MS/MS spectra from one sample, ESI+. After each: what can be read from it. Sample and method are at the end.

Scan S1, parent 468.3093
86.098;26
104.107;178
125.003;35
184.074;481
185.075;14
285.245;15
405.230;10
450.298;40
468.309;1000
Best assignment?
Fragments: 184.074 C5H15NO4P+, 104.107 C5H14NO+. Lipid: LPC 14:0 (C22H46NO7P, [M+H]+). Branching and the place of the chain on the backbone are not determined. Observed at 7.5 min.

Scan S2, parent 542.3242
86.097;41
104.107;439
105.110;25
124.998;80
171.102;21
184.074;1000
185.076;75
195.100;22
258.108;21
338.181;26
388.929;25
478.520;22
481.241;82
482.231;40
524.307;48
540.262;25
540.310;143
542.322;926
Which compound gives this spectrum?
Lipid: LPC 20:5 (C28H48NO7P, [M+H]+). Double-bond position and branching are not determined. Observed at 7.7 min.

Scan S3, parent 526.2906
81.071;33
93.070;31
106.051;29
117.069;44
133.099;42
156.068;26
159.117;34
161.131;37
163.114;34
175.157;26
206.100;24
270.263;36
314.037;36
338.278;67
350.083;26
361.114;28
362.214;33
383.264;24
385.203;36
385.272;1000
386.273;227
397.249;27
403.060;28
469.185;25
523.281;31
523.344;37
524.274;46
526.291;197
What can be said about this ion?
Level 3: LPE 22:6 | C27H44NO7P | [M+H]+. The chain is known only by its carbons and double bonds. Observed at 7.9 min.

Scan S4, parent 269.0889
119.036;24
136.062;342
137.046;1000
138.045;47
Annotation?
C10H12N4O5, seen as [M+H]+; assigned to Inosine, O=c1nc[nH]c2c1ncn2C1OC(CO)C(O)C1O. Class: Purine nucleosides. Confidence 0.91. Observed at 0.6 min.
Ranked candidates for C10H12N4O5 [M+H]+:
- Inosine, O=c1nc[nH]c2c1ncn2C1OC(CO)C(O)C1O, p=91%
- none of these, p=9%

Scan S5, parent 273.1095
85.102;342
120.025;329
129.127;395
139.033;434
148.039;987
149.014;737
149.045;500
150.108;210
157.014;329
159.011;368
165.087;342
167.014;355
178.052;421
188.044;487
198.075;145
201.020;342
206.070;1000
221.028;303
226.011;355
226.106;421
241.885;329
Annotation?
No confident match or formula. Observed at 7.6 min.

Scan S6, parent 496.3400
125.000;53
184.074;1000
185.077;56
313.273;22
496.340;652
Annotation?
Main product ions: 184.074 C5H15NO4P+, 125.000 C2H6O4P+. Composition C24H51NO7P+; not identified further. Class: Glycerophospholipids. Confidence 0.99. Observed at 8.1 min.

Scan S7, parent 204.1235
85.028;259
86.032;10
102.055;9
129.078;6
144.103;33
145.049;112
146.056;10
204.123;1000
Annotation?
Composition C9H18NO4+; not identified further. Class: Carboxylic acids and derivatives. Confidence 1.00. Observed at 0.3 min.

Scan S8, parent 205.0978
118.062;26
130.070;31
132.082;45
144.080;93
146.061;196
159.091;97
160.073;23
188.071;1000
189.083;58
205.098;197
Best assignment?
The precursor loses H3N (ammonia) to 188.071, CH2O2 (formic acid (or H2O + CO)) to 159.091. Diagnostic: 159.091 tryptophan immonium. Tryptophan, C11H12N2O2, [M+H]+, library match (level 2). SMILES c1ccc2[nH]cc(CC(N)C(=O)O)c2c1 The isomer O=C(O)CNCc1c[nH]c2ccccc12 fits about as well. Compound class: Indoles and derivatives. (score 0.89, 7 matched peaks). Observed at 2.1 min.

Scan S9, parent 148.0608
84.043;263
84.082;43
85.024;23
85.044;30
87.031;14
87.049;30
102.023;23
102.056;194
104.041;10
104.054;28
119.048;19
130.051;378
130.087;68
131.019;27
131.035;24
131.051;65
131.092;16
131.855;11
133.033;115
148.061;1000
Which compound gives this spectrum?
C5H9NO4, seen as [M+H]+; assigned to glutamic acid, NC(CCC(=O)O)C(=O)O. Class: Carboxylic acids and derivatives. Confidence 0.93. Observed at 0.4 min.
Ranked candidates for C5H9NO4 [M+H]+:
- glutamic acid, NC(CCC(=O)O)C(=O)O, p=93%
- none of these, p=7%

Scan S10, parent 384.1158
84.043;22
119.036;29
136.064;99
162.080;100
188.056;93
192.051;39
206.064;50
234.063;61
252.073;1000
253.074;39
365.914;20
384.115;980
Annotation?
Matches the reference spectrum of S-N6-succinyladenosine. Formula C14H17N5O8, ion [M+H]+, structure c1nc(NC(CC(=O)O)C(=O)O)c2ncn(C3OC(CO)C(O)C3O)c2n1. Regioisomers cannot be ruled out by MS2. Belongs to Purine nucleosides. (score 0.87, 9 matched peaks). Observed at 2.8 min.

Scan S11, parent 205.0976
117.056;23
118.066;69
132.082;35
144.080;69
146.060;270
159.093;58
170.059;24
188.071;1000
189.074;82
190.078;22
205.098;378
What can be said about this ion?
Neutral losses: H3N (ammonia) to 188.071. Putatively Tryptophan (C11H12N2O2, [M+H]+): NC(Cc1c[nH]c2ccccc12)C(=O)O The isomer O=C(O)CNCc1c[nH]c2ccccc12 fits about as well. Compound class: Organoheterocyclic compounds / Indoles and derivatives. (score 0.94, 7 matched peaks). Observed at 2.6 min.

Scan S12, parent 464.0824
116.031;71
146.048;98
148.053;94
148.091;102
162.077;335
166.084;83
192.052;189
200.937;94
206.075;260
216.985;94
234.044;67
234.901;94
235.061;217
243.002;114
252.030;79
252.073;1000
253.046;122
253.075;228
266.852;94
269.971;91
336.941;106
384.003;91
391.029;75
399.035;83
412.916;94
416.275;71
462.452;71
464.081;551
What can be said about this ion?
Fragment formulas: 399.035 C13H12N4O9P+, 391.029 C11H12N4O10P+. C14H18N5O11P, seen as [M+H]+; assigned to N(6)-(1,2-dicarboxyethyl)-AMP, O=C(O)CC(Nc1ncnc2c1ncn2C1OC(COP(=O)(O)O)C(O)C1O)C(=O)O. Confidence 0.97. Observed at 0.9 min.
Ranked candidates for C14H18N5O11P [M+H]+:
- N(6)-(1,2-dicarboxyethyl)-AMP, O=C(O)CC(Nc1ncnc2c1ncn2C1OC(COP(=O)(O)O)C(O)C1O)C(=O)O, p=97%
- none of these, p=3%

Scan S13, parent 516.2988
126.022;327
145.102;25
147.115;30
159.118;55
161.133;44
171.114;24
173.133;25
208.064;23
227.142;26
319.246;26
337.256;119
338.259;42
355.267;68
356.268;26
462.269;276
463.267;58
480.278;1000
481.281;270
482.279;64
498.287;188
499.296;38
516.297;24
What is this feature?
Fragments: 480.278 C26H42NO5S+, 462.269 C26H40NO4S+, 126.022 C2H8NO3S+. Level 3: C26H45NO7S | [M+H]+ | taurohyocholic acid or isomer | CC(CCC(=O)NCCS(=O)(=O)O)C1CCC2C3C(O)C(O)C4CC(O)CCC4(C)C3CCC12C. (Lipids and lipid-like molecules / Steroids and steroid derivatives). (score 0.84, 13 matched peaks). Observed at 5.2 min.

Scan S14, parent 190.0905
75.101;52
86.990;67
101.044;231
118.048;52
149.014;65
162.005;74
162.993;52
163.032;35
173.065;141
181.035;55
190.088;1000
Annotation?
No annotation. Observed at 3.2 min.

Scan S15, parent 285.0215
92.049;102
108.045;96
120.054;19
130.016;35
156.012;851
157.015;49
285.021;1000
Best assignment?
Peaks explained: 156.012 C6H6NO2S+, 108.045 C6H6NO+, 92.049 C6H6N+. Sulfachloropyridazine, Nc1ccc(S(=O)(=O)Nc2ccc(Cl)nn2)cc1 or a close isomer (C10H9ClN4O2S, [M+H]+). Class: Benzene and substituted derivatives. Confidence 0.94. Observed at 4.0 min.
Ranked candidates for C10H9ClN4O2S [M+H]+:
- Sulfachloropyridazine, Nc1ccc(S(=O)(=O)Nc2ccc(Cl)nn2)cc1, p=45%
- Sulfaclozine, Nc1ccc(S(=O)(=O)Nc2cncc(Cl)n2)cc1, p=4%
- none of these, p=51%

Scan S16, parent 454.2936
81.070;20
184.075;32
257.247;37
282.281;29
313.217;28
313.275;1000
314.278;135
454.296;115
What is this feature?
Lipid: LPE 16:0 (C21H44NO7P, [M+H]+). Branching and the place of the chain on the backbone are not determined. Observed at 8.1 min.

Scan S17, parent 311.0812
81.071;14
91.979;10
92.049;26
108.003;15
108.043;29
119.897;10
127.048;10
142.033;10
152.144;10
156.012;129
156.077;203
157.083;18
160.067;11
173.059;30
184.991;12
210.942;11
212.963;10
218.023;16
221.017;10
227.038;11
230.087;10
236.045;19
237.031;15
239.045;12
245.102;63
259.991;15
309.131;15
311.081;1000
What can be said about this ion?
Peaks explained: 245.102 C12H13N4O2+, 156.077 C6H10N3O2+, 156.012 C6H6NO2S+, 92.049 C6H6N+. Level 3: C12H14N4O4S | [M+H]+ | Sulfadimethoxine or isomer | COc1cc(NS(=O)(=O)c2ccc(N)cc2)nc(OC)n1. Belongs to Benzenoids > Benzene and substituted derivatives. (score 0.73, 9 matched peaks). Observed at 4.8 min.

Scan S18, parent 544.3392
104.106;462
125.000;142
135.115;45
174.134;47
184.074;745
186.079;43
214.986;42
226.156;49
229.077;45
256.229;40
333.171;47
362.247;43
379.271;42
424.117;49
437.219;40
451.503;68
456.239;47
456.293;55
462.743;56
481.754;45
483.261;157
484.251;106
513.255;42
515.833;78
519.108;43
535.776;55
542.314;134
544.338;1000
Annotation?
Main product ions: 184.074 C5H15NO4P+, 125.000 C2H6O4P+, 104.106 C5H14NO+. [M+H]+ of LPC 20:4, C28H50NO7P (rule-based lipid annotation). The chain is known only by its carbons and double bonds. Observed at 8.1 min.

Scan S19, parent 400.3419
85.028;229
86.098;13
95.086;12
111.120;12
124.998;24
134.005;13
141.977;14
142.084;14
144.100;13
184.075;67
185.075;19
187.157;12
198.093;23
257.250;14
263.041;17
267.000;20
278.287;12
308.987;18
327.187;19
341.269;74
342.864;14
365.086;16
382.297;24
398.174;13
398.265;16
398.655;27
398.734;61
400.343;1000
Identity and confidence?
Assigned ions: 341.269 C20H37O4+, 95.086 C7H11+, 85.028 C4H5O2+. Composition C23H46NO4+; not identified further. Class: Fatty Acyls. Confidence 0.99. Observed at 8.6 min.

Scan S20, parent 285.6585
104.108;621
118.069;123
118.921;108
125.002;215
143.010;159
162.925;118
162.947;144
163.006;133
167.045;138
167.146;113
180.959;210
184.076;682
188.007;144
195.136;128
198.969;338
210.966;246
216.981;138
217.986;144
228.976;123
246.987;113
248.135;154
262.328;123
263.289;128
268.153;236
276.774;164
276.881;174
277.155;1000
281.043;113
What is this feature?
No annotation. Observed at 8.3 min.

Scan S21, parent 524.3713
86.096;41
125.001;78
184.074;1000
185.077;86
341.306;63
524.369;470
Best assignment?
Assigned ions: 341.306 C21H41O3+, 184.074 C5H15NO4P+, 125.001 C2H6O4P+, 86.096 C5H12N+. Composition C26H55NO7P+; not identified further. Class: Glycerophospholipids. Confidence 1.00. Observed at 8.9 min.

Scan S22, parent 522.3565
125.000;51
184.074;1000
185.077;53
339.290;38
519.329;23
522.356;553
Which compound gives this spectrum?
Fragment formulas: 184.074 C5H15NO4P+, 125.000 C2H6O4P+. Composition C26H53NO7P+; not identified further. Class: Glycerophospholipids. Confidence 1.00. Observed at 8.3 min.

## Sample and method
Sample origin: Mus musculus
Instrument: Bruker impact HD (Q-TOF)
Preparation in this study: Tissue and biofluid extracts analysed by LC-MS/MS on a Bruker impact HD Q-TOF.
Material: fetal liver
Time: embryonic day 17.5
Treatment: saline (vehicle control)
Dataset: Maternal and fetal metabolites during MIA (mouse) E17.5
